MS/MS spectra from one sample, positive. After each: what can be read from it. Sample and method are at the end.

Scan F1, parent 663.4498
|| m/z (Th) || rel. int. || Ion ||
|| 95.085 || 181 ||  ||
|| 97.101 || 94 ||  ||
|| 109.101 || 126 ||  ||
|| 111.116 || 42 ||  ||
|| 123.116 || 71 ||  ||
|| 137.131 || 28 ||  ||
|| 239.235 || 29 ||  ||
|| 439.201 || 209 || C26H32O4P+ ||
|| 495.262 || 1000 || C30H40O4P+ (C12H24 lost) ||
|| 551.325 || 452 || C34H48O4P+ (C8H16 lost) ||
|| 607.388 || 117 || C38H56O4P+ (C4H8 lost) ||
Result: Putatively Tris(2,4-di-tert-butylphenyl)phosphate (C42H63O4P, [M+H]+): CC(C)(C)c1ccc(OP(=O)(Oc2ccc(C(C)(C)C)cc2C(C)(C)C)Oc2ccc(C(C)(C)C)cc2C(C)(C)C)c(C(C)(C)C)c1. Class: Organic phosphoric acids and derivatives. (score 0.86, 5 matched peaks). RT 4443 s.

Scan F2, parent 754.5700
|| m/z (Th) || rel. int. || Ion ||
|| 362.293 || 21 ||  ||
|| 363.283 || 311 ||  ||
|| 364.249 || 107 || C21H34NO4+ ||
|| 391.426 || 52 || C28H55+ ||
|| 392.291 || 1000 ||  ||
|| 393.271 || 87 ||  ||
|| 394.296 || 49 ||  ||
|| 613.564 || 230 || C38H78O3P+ (C5H3NO4 lost) ||
|| 736.585 || 169 ||  ||
Result: The ion is C43H81NO7P+. Class: Glycerophospholipids. RT 3054 s.

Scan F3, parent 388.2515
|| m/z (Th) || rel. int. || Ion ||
|| 102.127 || 81 ||  ||
|| 131.070 || 22 ||  ||
|| 133.085 || 1000 || C6H13O3+ ||
|| 177.111 || 257 || C8H17O4+ ||
|| 221.138 || 28 ||  ||
|| 283.173 || 27 ||  ||
|| 327.201 || 32 ||  ||
|| 328.056 || 30 ||  ||
|| 346.950 || 30 ||  ||
|| 371.225 || 141 || C16H35O9+ (NH3 lost) ||
Result: [M+NH4]+ of C16H34O9: Octaethylene glycol, OCCOCCOCCOCCOCCOCCOCCOCCO. Class: Organooxygen compounds. RT 244 s.
Possible structures for C16H34O9 [M+NH4]+ (probability): Octaethylene glycol, OCCOCCOCCOCCOCCOCCOCCOCCO, p=90%; other, p=10%

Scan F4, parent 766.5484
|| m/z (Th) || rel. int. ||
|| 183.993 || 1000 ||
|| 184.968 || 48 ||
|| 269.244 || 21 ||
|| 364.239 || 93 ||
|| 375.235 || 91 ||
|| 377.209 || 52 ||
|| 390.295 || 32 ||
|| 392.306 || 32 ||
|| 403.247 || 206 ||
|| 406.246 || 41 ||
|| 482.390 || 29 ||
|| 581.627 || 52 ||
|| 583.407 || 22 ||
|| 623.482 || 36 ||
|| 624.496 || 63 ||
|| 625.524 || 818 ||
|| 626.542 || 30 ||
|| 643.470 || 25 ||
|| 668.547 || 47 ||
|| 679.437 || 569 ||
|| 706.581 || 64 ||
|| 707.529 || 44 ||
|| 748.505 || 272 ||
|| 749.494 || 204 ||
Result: Unassigned. RT 2025 s.

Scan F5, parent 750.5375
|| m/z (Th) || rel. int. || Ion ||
|| 266.262 || 28 ||  ||
|| 361.263 || 208 ||  ||
|| 364.252 || 1000 ||  ||
|| 365.243 || 26 ||  ||
|| 387.278 || 460 ||  ||
|| 390.285 || 831 ||  ||
|| 609.531 || 84 || C38H74O3P+ (C5H3NO4 lost) ||
|| 732.572 || 271 ||  ||
Result: The ion is C43H77NO7P+. Class: Glycerophospholipids. RT 2658 s.

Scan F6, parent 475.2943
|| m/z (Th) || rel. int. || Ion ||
|| 135.080 || 39 ||  ||
|| 191.106 || 32 ||  ||
|| 251.046 || 89 ||  ||
|| 289.085 || 22 ||  ||
|| 307.107 || 545 || C16H20O4P+ (C12H24 lost) ||
|| 363.169 || 1000 || C20H28O4P+ (C8H16 lost) ||
|| 419.231 || 337 || C24H36O4P+ (C4H8 lost) ||
|| 475.296 || 31 || precursor ||
Result: C28H44O4P+; most likely C28H43O4P as [M+H]+. No structure assigned. Class: Organic phosphoric acids and derivatives. RT 964 s.
Possible structures for C28H43O4P [M+H]+ (probability): bis(2,4-ditert-butylphenyl) hydrogen phosphate, CC(C)(C)c1ccc(OP(=O)(O)Oc2ccc(C(C)(C)C)cc2C(C)(C)C)c(C(C)(C)C)c1, p=36%; other, p=64%

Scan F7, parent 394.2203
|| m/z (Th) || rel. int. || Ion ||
|| 135.080 || 120 || C9H11O+ ||
|| 209.116 || 1000 || C12H17O3+ (C9H15NO3 lost) ||
Result: [M+NH4]+ of C21H28O6: Bisphenol A bis(2,3-dihydroxypropyl) ether, CC(C)(c1ccc(OCC(O)CO)cc1)c1ccc(OCC(O)CO)cc1. Class: Benzene and substituted derivatives. RT 373 s.
Possible structures for C21H28O6 [M+NH4]+ (probability): Bisphenol A bis(2,3-dihydroxypropyl) ether, CC(C)(c1ccc(OCC(O)CO)cc1)c1ccc(OCC(O)CO)cc1, p=97%; other, p=3%

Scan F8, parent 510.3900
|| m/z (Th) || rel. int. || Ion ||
|| 104.107 || 1000 || C5H14NO+ ||
|| 124.999 || 44 || C2H6O4P+ ||
|| 184.072 || 221 || C5H15NO4P+ ||
|| 267.158 || 21 ||  ||
|| 510.387 || 346 || precursor ||
Result: LPC O-18:0, C26H56NO6P, [M+H]+ (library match). Class: ether lysophosphatidylcholine. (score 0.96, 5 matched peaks). RT 1394 s.

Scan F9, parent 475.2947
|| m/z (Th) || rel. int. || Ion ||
|| 251.045 || 60 ||  ||
|| 307.107 || 395 || C16H20O4P+ (C12H24 lost) ||
|| 363.170 || 1000 || C20H28O4P+ (C8H16 lost) ||
|| 401.178 || 266 ||  ||
|| 419.231 || 535 || C24H36O4P+ (C4H8 lost) ||
|| 475.293 || 172 || precursor ||
Result: C28H44O4P+; most likely C28H43O4P as [M+H]+. No structure assigned. Class: Organic phosphoric acids and derivatives. RT 1344 s.
Possible structures for C28H43O4P [M+H]+ (probability): bis(2,4-ditert-butylphenyl) hydrogen phosphate, CC(C)(C)c1ccc(OP(=O)(O)Oc2ccc(C(C)(C)C)cc2C(C)(C)C)c(C(C)(C)C)c1, p=35%; other, p=65%

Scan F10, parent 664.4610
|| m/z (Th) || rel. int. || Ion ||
|| 103.039 || 51 || C4H7O3+ ||
|| 121.064 || 158 || C8H9O+ ||
|| 131.069 || 106 || C6H11O3+ ||
|| 133.085 || 1000 || C6H13O3+ ||
|| 134.089 || 31 ||  ||
|| 135.079 || 23 ||  ||
|| 147.079 || 132 || C10H11O+ ||
|| 149.095 || 76 || C10H13O+ ||
|| 163.112 || 46 || C11H15O+ ||
|| 165.090 || 205 || C10H13O2+ ||
|| 167.106 || 38 ||  ||
|| 175.095 || 38 ||  ||
|| 177.111 || 221 || C8H17O4+ ||
|| 184.072 || 31 ||  ||
|| 191.106 || 85 || C12H15O2+ ||
|| 193.122 || 26 ||  ||
|| 209.117 || 65 || C12H17O3+ ||
|| 211.132 || 20 ||  ||
|| 221.140 || 30 ||  ||
|| 233.189 || 404 || C16H25O+ ||
|| 234.191 || 41 ||  ||
|| 235.132 || 28 ||  ||
|| 259.204 || 54 || C18H27O+ ||
|| 275.236 || 31 ||  ||
|| 277.215 || 763 || C18H29O2+ ||
|| 278.217 || 70 ||  ||
|| 321.241 || 53 || C20H33O3+ ||
|| 396.312 || 20 ||  ||
|| 544.239 || 30 ||  ||
Result: C34H66NO11+; most likely C34H62O11 as [M+NH4]+. No structure assigned. Class: Benzene and substituted derivatives. RT 829 s.
Possible structures for C34H62O11 [M+NH4]+ (probability): Oxtoxynol-10, CC(C)(C)CC(C)(C)c1ccc(OCCOCCOCCOCCOCCOCCOCCOCCOCCOCCO)cc1, p=47%; CCCCCCCCc1ccc(OCCOCCOCCOCCOCCOCCOCCOCCOCCOCCO)cc1, p=9%; CCCCCC(C)(C)c1ccc(OCCOCCOCCOCCOCCOCCOCCOCCOCCOCCO)cc1, p=3%; other, p=41%

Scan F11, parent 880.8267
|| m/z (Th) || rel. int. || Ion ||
|| 95.085 || 142 || C7H11+ ||
|| 97.101 || 83 || C7H13+ ||
|| 109.101 || 119 || C8H13+ ||
|| 111.116 || 60 || C8H15+ ||
|| 123.116 || 81 || C9H15+ ||
|| 137.131 || 43 || C10H17+ ||
|| 184.072 || 154 ||  ||
|| 239.236 || 72 || C16H31O+ ||
|| 267.268 || 50 || C18H35O+ ||
|| 286.988 || 24 ||  ||
|| 313.269 || 22 ||  ||
|| 551.502 || 37 ||  ||
|| 578.515 || 26 ||  ||
|| 579.531 || 1000 || C37H71O4+ ||
|| 580.541 || 26 ||  ||
|| 581.532 || 31 ||  ||
|| 606.541 || 35 ||  ||
|| 607.562 || 422 || C39H75O4+ ||
Result: Lipid: TG 52:0 (C55H106O6, [M+NH4]+). RT 4444 s.

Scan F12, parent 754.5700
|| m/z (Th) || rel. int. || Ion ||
|| 361.260 || 23 ||  ||
|| 362.241 || 42 || C18H37NO4P+ ||
|| 363.258 || 281 ||  ||
|| 364.223 || 66 ||  ||
|| 365.251 || 21 ||  ||
|| 391.357 || 37 ||  ||
|| 392.272 || 1000 ||  ||
|| 393.259 || 170 ||  ||
|| 394.279 || 95 ||  ||
|| 613.558 || 273 || C41H73O3+ (C2H8NO4P lost) ||
|| 695.474 || 66 ||  ||
|| 711.558 || 63 || C42H80O6P+ (HNCO lost) ||
|| 736.559 || 195 || C43H79NO6P+ (H2O lost) ||
Result: C43H81NO7P+ fits the precursor and fragments; [M+H]+ of C43H80NO7P. Structure not assigned. RT 3184 s.

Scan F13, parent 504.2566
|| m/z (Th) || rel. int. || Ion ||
|| 101.059 || 66 || C5H9O2+ ||
|| 105.069 || 23 ||  ||
|| 111.044 || 202 || C6H7O2+ ||
|| 129.054 || 114 || C6H9O3+ ||
|| 133.064 || 634 || C9H9O+ ||
|| 135.080 || 113 || C9H11O+ ||
|| 173.095 || 1000 || C12H13O+ ||
|| 185.080 || 553 || C9H13O4+ ||
|| 191.106 || 268 || C12H15O2+ ||
|| 203.090 || 448 || C9H15O5+ ||
|| 209.116 || 395 || C12H17O3+ ||
|| 279.121 || 70 || C15H19O5+ ||
|| 301.142 || 39 ||  ||
|| 305.152 || 98 ||  ||
|| 319.152 || 81 || C18H23O5+ (C9H15NO3 lost) ||
|| 335.147 || 307 || C18H23O6+ (C9H15NO2 lost) ||
|| 337.163 || 68 || C18H25O6+ (C9H13NO2 lost) ||
|| 353.158 || 256 || C18H25O7+ (C9H13NO lost) ||
|| 451.209 || 77 || C27H31O6+ (2 H2O + NH3 lost) ||
|| 469.220 || 191 || C27H33O7+ (H2O + NH3 lost) ||
|| 487.231 || 80 || C27H35O8+ (NH3 lost) ||
Result: C27H38NO8+; most likely C27H34O8 as [M+NH4]+. No structure assigned. RT 563 s.
Possible structures for C27H34O8 [M+NH4]+ (probability): CC(C)(c1ccc(OCC(O)COC(=O)CCCCC(=O)O)cc1)c1ccc(OCC2CO2)cc1 (in silico), p=18%; other, p=82%

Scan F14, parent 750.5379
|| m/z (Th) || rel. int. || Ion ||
|| 184.026 || 21 ||  ||
|| 359.261 || 277 ||  ||
|| 361.248 || 55 ||  ||
|| 364.248 || 553 || C21H34NO4+ ||
|| 387.284 || 220 ||  ||
|| 390.286 || 216 ||  ||
|| 392.285 || 1000 ||  ||
|| 609.535 || 57 || C38H74O3P+ (C5H3NO4 lost) ||
|| 732.560 || 259 ||  ||
Result: The ion is C43H77NO7P+. Class: Glycerophospholipids. RT 2719 s.

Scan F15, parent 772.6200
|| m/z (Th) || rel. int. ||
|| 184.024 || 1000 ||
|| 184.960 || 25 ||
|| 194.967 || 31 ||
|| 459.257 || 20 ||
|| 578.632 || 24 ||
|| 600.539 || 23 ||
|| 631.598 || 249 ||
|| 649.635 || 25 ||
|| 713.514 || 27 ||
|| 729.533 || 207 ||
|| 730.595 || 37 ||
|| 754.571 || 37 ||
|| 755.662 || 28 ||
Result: Not annotated. RT 3765 s.

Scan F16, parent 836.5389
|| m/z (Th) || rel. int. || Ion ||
|| 91.054 || 139 || C7H7+ ||
|| 93.069 || 106 || C7H9+ ||
|| 95.085 || 162 || C7H11+ ||
|| 97.101 || 63 || C7H13+ ||
|| 105.069 || 132 || C8H9+ ||
|| 107.085 || 81 || C8H11+ ||
|| 109.101 || 163 || C8H13+ ||
|| 111.116 || 37 ||  ||
|| 117.069 || 102 || C9H9+ ||
|| 119.085 || 114 || C9H11+ ||
|| 120.965 || 78 ||  ||
|| 121.101 || 61 || C9H13+ ||
|| 123.116 || 82 || C9H15+ ||
|| 131.085 || 153 || C10H11+ ||
|| 133.100 || 62 || C10H13+ ||
|| 135.116 || 41 || C10H15+ ||
|| 143.085 || 60 || C11H11+ ||
|| 145.100 || 101 || C11H13+ ||
|| 147.116 || 47 || C11H15+ ||
|| 155.008 || 34 ||  ||
|| 159.116 || 82 || C12H15+ ||
|| 161.131 || 48 || C12H17+ ||
|| 173.131 || 45 || C13H17+ ||
|| 184.072 || 745 ||  ||
|| 185.077 || 43 ||  ||
|| 201.162 || 49 || C15H21+ ||
|| 207.997 || 278 ||  ||
|| 213.163 || 34 ||  ||
|| 267.267 || 46 || C18H35O+ ||
|| 341.302 || 311 || C21H41O3+ ||
|| 354.300 || 54 || C21H40NO3+ ||
|| 443.495 || 35 ||  ||
|| 629.551 || 42 || C41H73O4+ ||
|| 651.530 || 1000 ||  ||
|| 653.463 || 37 ||  ||
|| 749.503 || 48 ||  ||
Result: Fragments are those of a phosphatidylserine. Mass fits PS 40:6, C46H78NO10P, as [M+H]+. RT 1339 s.

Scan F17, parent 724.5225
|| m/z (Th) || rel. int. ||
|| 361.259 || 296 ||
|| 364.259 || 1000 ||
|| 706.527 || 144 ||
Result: The ion is C41H75NO7P+. Class: Glycerophospholipids. RT 2583 s.

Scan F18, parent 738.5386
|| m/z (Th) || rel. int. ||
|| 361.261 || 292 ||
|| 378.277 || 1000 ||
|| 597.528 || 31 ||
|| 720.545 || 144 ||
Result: The ion is C42H77NO7P+. RT 2813 s.

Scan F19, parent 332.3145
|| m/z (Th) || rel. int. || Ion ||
|| 91.054 || 32 || C7H7+ ||
|| 118.086 || 18 || C5H12NO2+ ||
|| 122.081 || 172 || C4H12NO3+ ||
|| 240.268 || 74 || C16H34N+ (C3H8O3 lost) ||
|| 270.278 || 7 ||  ||
|| 284.294 || 139 || C18H38NO+ (CH4O2 lost) ||
|| 314.305 || 23 || C19H40NO2+ (H2O lost) ||
|| 332.312 || 1000 || precursor ||
Result: Tentative composition C19H42NO3+. RT 1239 s.

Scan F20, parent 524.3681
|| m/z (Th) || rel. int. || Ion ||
|| 104.107 || 498 || C5H14NO+ ||
|| 184.072 || 1000 || C5H15NO4P+ ||
|| 258.109 || 24 ||  ||
|| 270.278 || 40 ||  ||
|| 341.303 || 27 ||  ||
|| 468.240 || 37 ||  ||
|| 506.357 || 103 || C26H53NO6P+ (H2O lost) ||
|| 524.372 || 135 || precursor ||
Result: Fragments are those of a lysophosphatidylcholine. Mass fits LPC 18:0, C26H54NO7P, as [M+H]+. Branching and the place of the chain on the backbone are not determined. RT 1336 s.

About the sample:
Species: Homo sapiens
Mass spectrometer: LTQ Orbitrap Velos
Preparation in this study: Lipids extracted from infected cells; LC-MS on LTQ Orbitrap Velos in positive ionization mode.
Material: cells
Method: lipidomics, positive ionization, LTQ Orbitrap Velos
Dose: MOI 5
Treatment: mock infection
Strain: 2B4
Time: 12 h post-infection
Dataset: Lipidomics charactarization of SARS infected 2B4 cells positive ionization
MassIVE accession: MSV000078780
